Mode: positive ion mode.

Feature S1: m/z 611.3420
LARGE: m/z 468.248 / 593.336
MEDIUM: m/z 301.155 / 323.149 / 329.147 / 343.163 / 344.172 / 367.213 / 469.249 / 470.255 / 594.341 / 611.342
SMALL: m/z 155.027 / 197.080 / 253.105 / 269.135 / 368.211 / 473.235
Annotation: Ion C33H47N4O7+, likely [M+H]+ of C33H46N4O7; structure open. RT 242 s.
Chance of each structure for C33H46N4O7 [M+H]+: CCC1C(C=C2NC(Cc3[nH]c(CC4NC(=O)C(C(C)O)=C4C)c(C)c3CCC(=O)O)=C(CCC(=O)O)C2C)NC(=O)C1C: 6%; CC=C1C(O)NC(Cc2[nH]c(C=c3[nH]c(=C(O)C4NC(=O)C(C)C4CC)c(C)c3CCC(=O)O)c(CCC(=O)O)c2C)C1C: 6%; none of these: 88%
Peak formulas, by exact mass: m/z 611.342 C33H47N4O7+ precursor; m/z 593.336 C33H45N4O6+ (loss of H2O); m/z 473.235 C30H33O5+ (loss of C3H14N4O2); m/z 468.248 C26H34N3O5+ (loss of C7H13NO2); m/z 344.172 C16H26NO7+; m/z 329.147 C13H21N4O6+; m/z 301.155 C17H21N2O3+; m/z 269.135 C9H21N2O7+

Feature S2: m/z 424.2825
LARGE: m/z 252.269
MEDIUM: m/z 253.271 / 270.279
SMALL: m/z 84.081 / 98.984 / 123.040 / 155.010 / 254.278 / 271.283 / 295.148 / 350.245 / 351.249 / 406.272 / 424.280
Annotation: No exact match. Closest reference: LPE O-16:1 ([M+H]+ 438.2979), shifted by -14.0157 (-CH2). Formula C20H42NO6P, [M+H]+. Likely change: one CH2 fewer (demethylated form or lower homolog). The formula is firmer than the structure. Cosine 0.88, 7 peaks. RT 374 s.
Peak formulas, by exact mass: m/z 424.280 C20H43NO6P+ precursor; m/z 406.272 C20H41NO5P+ (loss of H2O); m/z 350.245 C17H37NO4P+ (loss of C3H6O2); m/z 270.279 C17H36NO+ (loss of C3H7O5P); m/z 252.269 C17H34N+ (loss of C3H9O6P); m/z 155.010 C3H8O5P+; m/z 98.984 H4O4P+; m/z 84.081 C5H10N+

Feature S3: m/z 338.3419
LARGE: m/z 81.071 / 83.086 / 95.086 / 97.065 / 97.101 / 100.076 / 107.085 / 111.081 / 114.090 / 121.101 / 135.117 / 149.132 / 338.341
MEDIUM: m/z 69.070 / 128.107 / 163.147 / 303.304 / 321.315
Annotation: Ion formula C22H44NO+; adduct and structure open. RT 544 s.
Peak formulas, by exact mass: m/z 338.341 C22H44NO+ precursor; m/z 321.315 C22H41O+ (loss of NH3); m/z 303.304 C22H39+ (loss of H2O + NH3); m/z 163.147 C12H19+ (loss of C10H25NO); m/z 149.132 C11H17+ (loss of C11H27NO); m/z 135.117 C10H15+; m/z 128.107 C7H14NO+; m/z 121.101 C9H13+; m/z 114.090 C6H12NO+; m/z 111.081 C7H11O+; m/z 107.085 C8H11+; m/z 100.076 C5H10NO+; m/z 97.101 C7H13+; m/z 97.065 C6H9O+; m/z 95.086 C7H11+; m/z 83.086 C6H11+; m/z 81.071 C6H9+; m/z 69.070 C5H9+

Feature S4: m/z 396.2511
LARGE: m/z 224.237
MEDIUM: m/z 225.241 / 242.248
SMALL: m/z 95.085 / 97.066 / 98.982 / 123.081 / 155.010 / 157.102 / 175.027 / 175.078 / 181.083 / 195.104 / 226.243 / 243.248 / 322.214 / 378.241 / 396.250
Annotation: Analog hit: LPE O-16:1 | [M+H]+ | delta -42.0470 | -C3H6. So [M+H]+ of C18H38NO6P. Reads as C3H6 fewer (shorter chain). Treat the relationship as a lead only. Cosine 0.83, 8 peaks. RT 339 s.
Peak formulas, by exact mass: m/z 396.250 C18H39NO6P+ precursor; m/z 378.241 C18H37NO5P+ (loss of H2O); m/z 322.214 C15H33NO4P+ (loss of C3H6O2); m/z 242.248 C15H32NO+ (loss of C3H7O5P); m/z 224.237 C15H30N+ (loss of C3H9O6P); m/z 155.010 C3H8O5P+; m/z 95.085 C7H11+

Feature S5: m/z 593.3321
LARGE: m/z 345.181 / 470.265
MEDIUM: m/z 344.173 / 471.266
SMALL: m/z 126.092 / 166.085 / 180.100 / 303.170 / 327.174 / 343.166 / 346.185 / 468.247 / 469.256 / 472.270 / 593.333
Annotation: Ion C33H45N4O6+, likely [M+H]+ of C33H44N4O6; structure open. RT 250 s.
Chance of each structure for C33H44N4O6 [M+H]+: Urobilinogen, CCC1=C(C)C(Cc2[nH]c(Cc3[nH]c(CC4NC(=O)C(C)=C4CC)c(C)c3CCC(=O)O)c(CCC(=O)O)c2C)NC1=O: 49%; CCC1=C(C)C(Cc2[nH]c(Cc3[nH]c(CC4NC(=O)C(CC)=C4C)c(C)c3CCC(=O)O)c(CCC(=O)O)c2C)NC1=O: 3%; CCC=C(C)C(Cc1[nH]c(C=C2N=C(CC3NC(=O)C(C)=C3CC)C(C)=C2CCC(=O)O)c(CCC(=O)O)c1C)NC=O: 3%; none of these: 45%
Peak formulas, by exact mass: m/z 593.333 C33H45N4O6+ precursor; m/z 470.265 C26H36N3O5+ (loss of C7H9NO); m/z 345.181 C19H25N2O4+; m/z 343.166 C19H23N2O4+

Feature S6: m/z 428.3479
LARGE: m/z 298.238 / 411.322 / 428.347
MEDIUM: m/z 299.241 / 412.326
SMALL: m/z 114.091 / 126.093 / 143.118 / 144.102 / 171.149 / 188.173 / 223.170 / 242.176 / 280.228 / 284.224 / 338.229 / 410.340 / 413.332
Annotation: Ion C23H46N3O4+, likely [M+H]+ of C23H45N3O4; structure open. RT 258 s.
Chance of each structure for C23H45N3O4 [M+H]+: CC(=O)NCCCCNCCCNC(=O)CCCCCCCCCCCCC(=O)O (in silico): 20%; CC(=O)NCCCNCCCCNC(=O)CCCCCCCCCCCCC(=O)O (in silico): 4%; none of these: 76%
Peak formulas, by exact mass: m/z 428.347 C23H46N3O4+ precursor; m/z 411.322 C23H43N2O4+ (loss of NH3); m/z 410.340 C23H44N3O3+ (loss of H2O); m/z 298.238 C17H32NO3+ (loss of C6H14N2O); m/z 284.224 C16H30NO3+ (loss of C7H16N2O); m/z 280.228 C17H30NO2+ (loss of C6H16N2O2); m/z 171.149 C9H19N2O+; m/z 144.102 C7H14NO2+; m/z 143.118 C7H15N2O+; m/z 114.091 C6H12NO+

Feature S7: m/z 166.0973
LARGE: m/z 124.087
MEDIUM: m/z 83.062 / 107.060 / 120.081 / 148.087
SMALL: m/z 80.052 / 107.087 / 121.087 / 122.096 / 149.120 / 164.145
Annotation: Ion C8H12N3O+, likely [M+H]+ of C8H11N3O; structure open. RT 730 s.
Peak formulas, by exact mass: m/z 148.087 C8H10N3+ (loss of H2O); m/z 124.087 C6H10N3+ (loss of C2H2O); m/z 107.060 C6H7N2+ (loss of C2H5NO); m/z 83.062 C4H7N2+ (loss of C4H5NO)

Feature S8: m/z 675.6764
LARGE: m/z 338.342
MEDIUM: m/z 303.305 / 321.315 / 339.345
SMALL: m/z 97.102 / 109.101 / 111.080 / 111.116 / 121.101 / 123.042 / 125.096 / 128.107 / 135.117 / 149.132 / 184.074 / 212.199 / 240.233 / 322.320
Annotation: Ion formula C44H87N2O2+; adduct and structure open. RT 547 s.
Peak formulas, by exact mass: m/z 338.342 C22H44NO+; m/z 321.315 C22H41O+; m/z 303.305 C22H39+; m/z 240.233 C15H30NO+; m/z 149.132 C11H17+; m/z 135.117 C10H15+; m/z 128.107 C7H14NO+; m/z 121.101 C9H13+; m/z 111.116 C8H15+; m/z 97.102 C7H13+

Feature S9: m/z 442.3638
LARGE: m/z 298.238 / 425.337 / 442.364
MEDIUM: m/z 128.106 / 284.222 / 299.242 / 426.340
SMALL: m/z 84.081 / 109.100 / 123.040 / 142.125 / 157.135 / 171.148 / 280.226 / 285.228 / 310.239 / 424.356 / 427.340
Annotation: Ion C24H48N3O4+, likely [M+H]+ of C24H47N3O4; structure open. Likely class: Fatty Acyls. RT 267 s.
Peak formulas, by exact mass: m/z 442.364 C24H48N3O4+ precursor; m/z 425.337 C24H45N2O4+ (loss of NH3); m/z 424.356 C24H46N3O3+ (loss of H2O); m/z 310.239 C18H32NO3+ (loss of C6H16N2O); m/z 298.238 C17H32NO3+ (loss of C7H16N2O); m/z 284.222 C16H30NO3+ (loss of C8H18N2O); m/z 280.226 C17H30NO2+ (loss of C7H18N2O2); m/z 171.148 C9H19N2O+; m/z 157.135 C8H17N2O+; m/z 128.106 C7H14NO+; m/z 109.100 C8H13+; m/z 84.081 C5H10N+

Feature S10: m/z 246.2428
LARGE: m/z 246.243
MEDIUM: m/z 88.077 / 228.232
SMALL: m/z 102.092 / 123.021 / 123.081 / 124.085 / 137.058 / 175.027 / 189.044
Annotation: Ion C14H32NO2+, likely [M+H]+ of C14H31NO2; structure open. RT 274 s.
Chance of each structure: Myristic acid, CCCCCCCCCCCCCC(=O)O as [M+NH4]+: 18%; 2-[methyl(undecyl)amino]ethane-1,1-diol, CCCCCCCCCCCN(C)CC(O)O as [M+H]+: 4%; none of these: 78%
Peak formulas, by exact mass: m/z 246.243 C14H32NO2+ precursor; m/z 228.232 C14H30NO+ (loss of H2O); m/z 102.092 C5H12NO+ (loss of C9H20O); m/z 88.077 C4H10NO+ (loss of C10H22O)

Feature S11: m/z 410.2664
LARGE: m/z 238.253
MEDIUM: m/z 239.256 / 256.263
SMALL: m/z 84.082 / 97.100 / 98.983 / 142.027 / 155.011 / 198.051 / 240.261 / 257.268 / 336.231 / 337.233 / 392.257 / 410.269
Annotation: Lipid LPE O-14:1 (C19H40NO6P, [M+H]+); chains and positions are not fixed. RT 357 s.
Peak formulas, by exact mass: m/z 410.269 C19H41NO6P+ precursor; m/z 336.231 C16H35NO4P+ (loss of C3H6O2); m/z 256.263 C16H34NO+ (loss of C3H7O5P); m/z 238.253 C16H32N+ (loss of C3H9O6P); m/z 155.011 C3H8O5P+

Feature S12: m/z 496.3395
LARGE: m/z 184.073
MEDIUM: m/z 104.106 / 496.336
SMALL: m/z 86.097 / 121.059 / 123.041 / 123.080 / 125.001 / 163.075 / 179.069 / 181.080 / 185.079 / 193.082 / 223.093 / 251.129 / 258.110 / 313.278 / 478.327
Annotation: Level 3: LPC 16:0 | C24H50NO7P | [M+H]+. RT 390 s.
Peak formulas, by exact mass: m/z 496.336 C24H51NO7P+ precursor; m/z 258.110 C8H21NO6P+; m/z 184.073 C5H15NO4P+; m/z 163.075 C10H11O2+; m/z 125.001 C2H6O4P+; m/z 123.080 C8H11O+; m/z 86.097 C5H12N+

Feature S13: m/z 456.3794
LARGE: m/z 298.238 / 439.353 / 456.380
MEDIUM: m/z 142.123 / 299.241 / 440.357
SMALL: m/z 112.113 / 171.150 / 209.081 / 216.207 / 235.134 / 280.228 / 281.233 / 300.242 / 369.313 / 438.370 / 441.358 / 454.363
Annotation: Ion C25H50N3O4+, likely [M+H]+ of C25H49N3O4; structure open. RT 276 s.
Peak formulas, by exact mass: m/z 456.380 C25H50N3O4+ precursor; m/z 439.353 C25H47N2O4+ (loss of NH3); m/z 438.370 C25H48N3O3+ (loss of H2O); m/z 369.313 C21H41N2O3+ (loss of C4H9NO); m/z 298.238 C17H32NO3+ (loss of C8H18N2O); m/z 280.228 C17H30NO2+ (loss of C8H20N2O2); m/z 216.207 C11H26N3O+; m/z 171.150 C9H19N2O+; m/z 142.123 C8H16NO+; m/z 112.113 C7H14N+

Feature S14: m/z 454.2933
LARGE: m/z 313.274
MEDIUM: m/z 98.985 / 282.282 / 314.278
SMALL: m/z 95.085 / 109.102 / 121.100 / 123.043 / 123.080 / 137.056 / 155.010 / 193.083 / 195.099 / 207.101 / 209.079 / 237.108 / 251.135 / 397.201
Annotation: lysophosphatidylethanolamine; LPE 16:0; C21H44NO7P; [M+H]+. RT 385 s.
Peak formulas, by exact mass: m/z 313.274 C19H37O3+ (loss of C2H8NO4P); m/z 207.101 C12H15O3+; m/z 155.010 C3H8O5P+; m/z 123.080 C8H11O+; m/z 109.102 C8H13+; m/z 98.985 H4O4P+; m/z 95.085 C7H11+

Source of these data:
Organism or sample type: Ceratotherium simum simum
Instrument: maXis
Preparation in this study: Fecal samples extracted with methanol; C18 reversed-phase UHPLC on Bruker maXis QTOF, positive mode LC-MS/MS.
Material: feces
Method: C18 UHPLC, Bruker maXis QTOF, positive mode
Extract: methanol
Project: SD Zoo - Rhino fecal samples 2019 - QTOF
